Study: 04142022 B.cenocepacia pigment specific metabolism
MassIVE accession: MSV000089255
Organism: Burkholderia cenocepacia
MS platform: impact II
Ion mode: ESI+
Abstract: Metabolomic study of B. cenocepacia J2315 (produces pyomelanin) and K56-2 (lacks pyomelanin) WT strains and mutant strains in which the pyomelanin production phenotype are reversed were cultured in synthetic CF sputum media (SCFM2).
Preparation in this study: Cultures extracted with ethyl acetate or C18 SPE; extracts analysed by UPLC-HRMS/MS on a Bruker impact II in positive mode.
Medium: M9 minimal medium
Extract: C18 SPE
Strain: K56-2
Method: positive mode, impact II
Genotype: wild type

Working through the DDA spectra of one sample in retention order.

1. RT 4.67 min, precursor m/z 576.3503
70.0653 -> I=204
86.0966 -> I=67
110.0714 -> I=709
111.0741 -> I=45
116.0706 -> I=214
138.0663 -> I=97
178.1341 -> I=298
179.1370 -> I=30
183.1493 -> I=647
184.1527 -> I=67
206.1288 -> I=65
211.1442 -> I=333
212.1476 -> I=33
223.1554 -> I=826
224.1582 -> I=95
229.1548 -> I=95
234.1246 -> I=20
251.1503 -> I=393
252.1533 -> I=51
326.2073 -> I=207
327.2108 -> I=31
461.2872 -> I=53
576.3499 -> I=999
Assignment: C28H46N7O6+; most likely C28H45N7O6 as [M+H]+. No structure assigned. Class: Polypeptides. (p = 1.00).
Candidates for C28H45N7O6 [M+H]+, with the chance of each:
- CC(C)CC(NC(=O)C1CCCN1C(=O)C(CC(C)C)NC(=O)C(N)Cc1cnc[nH]1)C(=O)N1CCCC1C(=O)O: 30%
- CC(C)CC(N)C(=O)NC(Cc1cnc[nH]1)C(=O)N1CCCC1C(=O)NC(CC(C)C)C(=O)N1CCCC1C(=O)O (in silico): 4%
- not listed: 66%
Peak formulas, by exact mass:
- 576.3499 = C28H46N7O6+ precursor
- 229.1548 = C11H21N2O3+
- 211.1442 = C11H19N2O2+
- 206.1288 = C11H16N3O+
- 183.1493 = C10H19N2O+
- 178.1341 = C10H16N3+
- 138.0663 = C6H8N3O+
- 116.0706 = C5H10NO2+
- 110.0714 = C5H8N3+
- 86.0966 = C5H12N+
- 70.0653 = C4H8N+

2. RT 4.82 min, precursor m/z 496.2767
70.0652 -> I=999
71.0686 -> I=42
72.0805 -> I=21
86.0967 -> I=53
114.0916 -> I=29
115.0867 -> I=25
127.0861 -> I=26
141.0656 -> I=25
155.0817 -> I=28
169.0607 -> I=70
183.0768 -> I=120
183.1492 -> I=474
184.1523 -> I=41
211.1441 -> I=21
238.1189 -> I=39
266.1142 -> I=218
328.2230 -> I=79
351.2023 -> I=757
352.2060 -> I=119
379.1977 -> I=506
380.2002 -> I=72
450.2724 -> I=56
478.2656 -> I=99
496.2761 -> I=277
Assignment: C23H38N5O7+; most likely C23H37N5O7 as [M+H]+. No structure assigned. Class: Polypeptides. (p = 0.92).
Candidates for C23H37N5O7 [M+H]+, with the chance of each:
- CCC(C)C(NC(=O)C1CCCN1C(=O)CNC(=O)C1CCC(=O)N1)C(=O)NC(C(=O)O)C(C)C (in silico): 8%
- CC(C)CC(NC(=O)C1CCCN1C(=O)CNC(=O)C1CCC(=O)N1)C(=O)NC(C(=O)O)C(C)C (in silico): 6%
- not listed: 86%
Peak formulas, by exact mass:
- 496.2761 = C23H38N5O7+ precursor
- 478.2656 = C23H36N5O6+ (loss of H2O)
- 450.2724 = C22H36N5O5+ (loss of CH2O2)
- 379.1977 = C18H27N4O5+ (loss of C5H11NO2)
- 351.2023 = C17H27N4O4+ (loss of C6H11NO3)
- 328.2230 = C16H30N3O4+ (loss of C7H8N2O3)
- 266.1142 = C12H16N3O4+
- 183.1492 = C10H19N2O+
- 183.0768 = C8H11N2O3+
- 169.0607 = C7H9N2O3+
- 86.0967 = C5H12N+
- 70.0652 = C4H8N+

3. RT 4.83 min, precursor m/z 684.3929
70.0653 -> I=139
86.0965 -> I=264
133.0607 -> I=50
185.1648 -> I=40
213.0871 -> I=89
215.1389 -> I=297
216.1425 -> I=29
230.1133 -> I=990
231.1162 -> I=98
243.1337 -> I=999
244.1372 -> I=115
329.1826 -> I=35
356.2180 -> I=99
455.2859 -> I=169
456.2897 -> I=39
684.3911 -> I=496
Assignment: C31H54N7O10+; most likely C31H53N7O10 as [M+H]+. No structure assigned. Class: Carboxylic acids and derivatives. (p = 0.97).
Peak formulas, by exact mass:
- 684.3911 = C31H54N7O10+ precursor
- 215.1389 = C10H19N2O3+
- 133.0607 = C4H9N2O3+
- 86.0965 = C5H12N+
- 70.0653 = C4H8N+

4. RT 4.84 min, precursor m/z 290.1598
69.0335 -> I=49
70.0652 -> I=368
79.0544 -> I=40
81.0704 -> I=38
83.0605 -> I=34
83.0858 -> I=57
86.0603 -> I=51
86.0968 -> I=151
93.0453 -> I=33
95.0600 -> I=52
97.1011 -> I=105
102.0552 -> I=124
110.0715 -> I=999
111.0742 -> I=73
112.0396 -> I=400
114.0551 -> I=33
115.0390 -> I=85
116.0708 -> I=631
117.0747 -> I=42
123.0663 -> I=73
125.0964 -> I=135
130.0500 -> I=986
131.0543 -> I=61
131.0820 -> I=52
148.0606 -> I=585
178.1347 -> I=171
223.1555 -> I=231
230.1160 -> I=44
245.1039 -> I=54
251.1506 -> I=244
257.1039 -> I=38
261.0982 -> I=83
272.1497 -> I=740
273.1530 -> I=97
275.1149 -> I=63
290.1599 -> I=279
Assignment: C13H24NO6+; most likely C13H23NO6 as [M+H]+. No structure assigned. Class: Carboxylic acids and derivatives. (p = 0.93).
Candidates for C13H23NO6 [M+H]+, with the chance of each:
- 2-(3-hydroxyoctanoylamino)pentanedioic acid, CCCCCC(O)CC(=O)NC(CCC(=O)O)C(=O)O (in silico): 13%
- not listed: 87%
Peak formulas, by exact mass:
- 290.1599 = C13H24NO6+ precursor
- 272.1497 = C13H22NO5+ (loss of H2O)
- 223.1555 = C10H23O5+ (loss of C3HNO)
- 178.1347 = C12H18O+•
- 148.0606 = C5H10NO4+ (loss of C8H14O2)
- 130.0500 = C5H8NO3+ (loss of C8H16O3)
- 125.0964 = C8H13O+ (loss of C5H11NO5)
- 123.0663 = C4H11O4+ (loss of C9H13NO2)
- 116.0708 = C5H10NO2+ (loss of C8H14O4)
- 115.0390 = C5H7O3+ (loss of C8H17NO3)
- 112.0396 = C5H6NO2+ (loss of C8H18O4)
- 102.0552 = C4H8NO2+ (loss of C9H16O4)
- 97.1011 = C7H13+ (loss of C6H11NO6)
- 86.0968 = C5H12N+
- 86.0603 = C4H8NO+
- 83.0858 = C6H11+
- 79.0544 = C6H7+
- 70.0652 = C4H8N+
- 69.0335 = C4H5O+

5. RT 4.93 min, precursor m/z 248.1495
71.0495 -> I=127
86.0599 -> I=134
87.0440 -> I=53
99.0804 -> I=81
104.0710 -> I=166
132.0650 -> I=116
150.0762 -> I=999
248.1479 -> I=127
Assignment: C11H22NO5+; most likely C11H21NO5 as [M+H]+. No structure assigned. (p = 0.96).
Peak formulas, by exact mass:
- 248.1479 = C11H22NO5+ precursor
- 150.0762 = C5H12NO4+ (loss of C6H10O)
- 132.0650 = C5H10NO3+ (loss of C6H12O2)
- 104.0710 = C4H10NO2+ (loss of C7H12O3)
- 99.0804 = C6H11O+ (loss of C5H11NO4)
- 87.0440 = C4H7O2+ (loss of C7H15NO3)
- 86.0599 = C4H8NO+ (loss of C7H14O4)
- 71.0495 = C4H7O+ (loss of C7H15NO4)

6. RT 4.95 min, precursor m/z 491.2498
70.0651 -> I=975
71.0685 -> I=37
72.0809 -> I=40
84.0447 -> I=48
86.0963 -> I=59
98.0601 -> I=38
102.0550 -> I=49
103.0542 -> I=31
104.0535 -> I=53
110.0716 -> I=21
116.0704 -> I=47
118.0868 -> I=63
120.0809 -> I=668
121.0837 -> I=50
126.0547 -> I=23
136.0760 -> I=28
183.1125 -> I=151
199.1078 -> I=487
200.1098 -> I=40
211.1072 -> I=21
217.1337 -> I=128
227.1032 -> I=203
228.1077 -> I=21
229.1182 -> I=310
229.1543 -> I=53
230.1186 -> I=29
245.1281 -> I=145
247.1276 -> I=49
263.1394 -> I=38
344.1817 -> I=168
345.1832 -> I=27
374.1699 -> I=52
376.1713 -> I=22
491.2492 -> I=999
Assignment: C24H35N4O7+; most likely C24H34N4O7 as [M+H]+. No structure assigned. Class: Polypeptides. (p = 0.98).
Candidates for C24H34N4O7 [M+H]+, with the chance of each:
- CC(C)C(NC(=O)C(CCC(=O)O)NC(=O)C1CCCN1C(=O)C(N)Cc1ccccc1)C(=O)O (in silico): 23%
- not listed: 77%
Peak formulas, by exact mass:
- 491.2492 = C24H35N4O7+ precursor
- 374.1699 = C19H24N3O5+ (loss of C5H11NO2)
- 344.1817 = C15H26N3O6+ (loss of C9H9NO)
- 247.1276 = C10H19N2O5+
- 245.1281 = C14H17N2O2+
- 229.1543 = C11H21N2O3+
- 229.1182 = C10H17N2O4+
- 227.1032 = C10H15N2O4+
- 217.1337 = C13H17N2O+
- 199.1078 = C9H15N2O3+
- 183.1125 = C9H15N2O2+
- 120.0809 = C8H10N+
- 118.0868 = C5H12NO2+
- 116.0704 = C5H10NO2+
- 102.0550 = C4H8NO2+
- 86.0963 = C5H12N+
- 84.0447 = C4H6NO+
- 72.0809 = C4H10N+
- 70.0651 = C4H8N+

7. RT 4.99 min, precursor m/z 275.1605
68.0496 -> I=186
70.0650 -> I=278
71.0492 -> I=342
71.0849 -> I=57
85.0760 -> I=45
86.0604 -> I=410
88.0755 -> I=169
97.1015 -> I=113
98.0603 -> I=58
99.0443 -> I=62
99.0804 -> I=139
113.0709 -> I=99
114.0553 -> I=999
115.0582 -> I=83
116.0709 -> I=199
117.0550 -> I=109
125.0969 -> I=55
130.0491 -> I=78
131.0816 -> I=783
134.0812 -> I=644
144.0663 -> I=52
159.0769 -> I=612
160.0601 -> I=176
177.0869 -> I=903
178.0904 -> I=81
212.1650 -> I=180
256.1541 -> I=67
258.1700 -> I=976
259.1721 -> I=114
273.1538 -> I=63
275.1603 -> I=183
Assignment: C12H23N2O5+; most likely C12H22N2O5 as [M+H]+. No structure assigned. Class: Carboxylic acids and derivatives. (p = 0.93).
Peak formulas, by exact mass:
- 177.0869 = C6H13N2O4+ (loss of C6H10O)
- 160.0601 = C6H10NO4+ (loss of C6H13NO)
- 159.0769 = C6H11N2O3+ (loss of C6H12O2)
- 144.0663 = C6H10NO3+ (loss of C6H13NO2)
- 134.0812 = C5H12NO3+ (loss of C7H11NO2)
- 131.0816 = C5H11N2O2+ (loss of C7H12O3)
- 130.0491 = C5H8NO3+ (loss of C7H15NO2)
- 125.0969 = C8H13O+ (loss of C4H10N2O4)
- 117.0550 = C5H9O3+ (loss of C7H14N2O2)
- 116.0709 = C5H10NO2+ (loss of C7H13NO3)
- 114.0553 = C5H8NO2+ (loss of C7H15NO3)
- 113.0709 = C5H9N2O+ (loss of C7H14O4)
- 99.0804 = C6H11O+ (loss of C6H12N2O4)
- 99.0443 = C5H7O2+ (loss of C7H16N2O3)
- 98.0603 = C5H8NO+ (loss of C7H15NO4)
- 97.1015 = C7H13+ (loss of C5H10N2O5)
- 88.0755 = C4H10NO+ (loss of C8H13NO4)
- 86.0604 = C4H8NO+ (loss of C8H15NO4)
- 85.0760 = C4H9N2+ (loss of C8H14O5)
- 71.0849 = C5H11+
- 71.0492 = C4H7O+
- 70.0650 = C4H8N+
- 68.0496 = C4H6N+

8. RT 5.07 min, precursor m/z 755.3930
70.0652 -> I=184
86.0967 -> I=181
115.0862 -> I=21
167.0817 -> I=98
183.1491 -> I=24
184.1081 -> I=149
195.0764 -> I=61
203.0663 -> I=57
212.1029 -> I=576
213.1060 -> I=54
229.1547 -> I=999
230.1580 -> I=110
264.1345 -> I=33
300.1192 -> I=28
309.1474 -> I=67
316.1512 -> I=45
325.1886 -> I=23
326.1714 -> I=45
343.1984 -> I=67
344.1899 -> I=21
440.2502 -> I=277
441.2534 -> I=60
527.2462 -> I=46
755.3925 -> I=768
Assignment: C33H55N8O12+; most likely C33H54N8O12 as [M+H]+. No structure assigned. (p = 0.96).
Peak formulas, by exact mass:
- 755.3925 = C33H55N8O12+ precursor
- 229.1547 = C11H21N2O3+
- 212.1029 = C9H14N3O3+
- 195.0764 = C9H11N2O3+
- 184.1081 = C8H14N3O2+
- 167.0817 = C8H11N2O2+
- 86.0967 = C5H12N+
- 70.0652 = C4H8N+
